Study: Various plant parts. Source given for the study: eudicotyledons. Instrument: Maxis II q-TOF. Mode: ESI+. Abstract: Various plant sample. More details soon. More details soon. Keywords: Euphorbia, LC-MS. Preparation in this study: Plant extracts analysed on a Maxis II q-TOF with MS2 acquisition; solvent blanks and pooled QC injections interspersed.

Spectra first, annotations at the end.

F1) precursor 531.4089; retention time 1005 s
strong (>30%): 531.410 [C30H59O5S+ (precursor)] 105.001 [C3H5O2S+] 345.211 [C18H33O4S+]
medium (5-30%): 273.190 [C15H29O2S+] 291.200 [C15H31O3S+] 123.012 [C3H7O3S+] 169.196 [C12H25+] 111.118 [C8H15+] 85.101 [C6H13+] 97.101 [C7H13+] 113.132 [C8H17+] 99.117 [C7H15+] 73.030 [C3H5O2+] 346.212 167.180 [C12H23+]
weak (<5%): 241.218 [C15H29O2+] 71.087 127.149 [C9H19+] 363.220 [C18H35O5S+] 177.021 292.201 125.132 [C9H17+]
F2) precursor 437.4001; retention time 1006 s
strong (>30%): 141.092 [C8H13O2+]
medium (5-30%): 123.081 [C8H11O+] 419.390 [C28H51O2+ (H2O lost)] 95.086 [C7H11+] 142.095
weak (<5%): 420.392 169.121 111.117
F3) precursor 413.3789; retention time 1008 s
strong (>30%): 413.380 [C29H49O+ (precursor)] 395.369 [C29H47+ (H2O lost)]
medium (5-30%): 159.118 261.258 [C19H33+] 396.371 177.128 [C12H17O+] 173.135 161.132 133.101 151.114 147.118 187.149 [C14H19+] 145.100 149.135 255.212 [C19H27+]
weak (<5%): 95.088 191.144 [C13H19O+] 233.228 [C17H29+] 247.240 213.166 [C16H21+] 165.129 [C11H17O+] 163.153
F4) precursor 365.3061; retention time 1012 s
strong (>30%): 123.081 [C8H11O+]
medium (5-30%): 95.086 [C7H11+] 141.091 [C8H13O2+] 81.034 [C5H5O+] 124.085
weak (<5%): 151.112 365.309 [C23H41O3+ (precursor)] 81.071
F5) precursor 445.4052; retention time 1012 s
strong (>30%): 141.092 [C8H13O2+] 123.081 [C8H11O+] 417.411 [C29H53O+ (CO lost)] 445.406 [C30H53O2+ (precursor)] 95.086 [C7H11+]
medium (5-30%): 109.101 [C8H13+] 97.101 [C7H13+] 123.117 81.071 [C6H9+] 418.415 111.117 [C8H15+] 305.320 [C22H41+] 399.402 [C29H51+ (CH2O2 lost)] 83.086 [C6H11+] 142.096 137.133 [C10H17+] 81.034 [C5H5O+]
weak (<5%): 151.149 [C11H19+] 124.084 427.395 [C30H51O+ (H2O lost)] 125.132 175.149

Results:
F1 (531.4089): Level 2: C30H58O5S | [M+H]+ | CCCCCCCCCCCCOC(=O)CCSCCC(=O)OCCCCCCC(O)CCCCC Chain, branch and double-bond positions are not determined.
F2 (437.4001): Level 4: C28H53O3+.
F3 (413.3789): Ion formula C29H49O+; adduct and structure open. Likely class: Steroids and steroid derivatives. Estimated probability 0.99.
F4 (365.3061): Formula only (level 4): C23H40O3, [M+H]+.
F5 (445.4052): Ion formula C30H53O2+; adduct and structure open. Estimated probability 1.00.
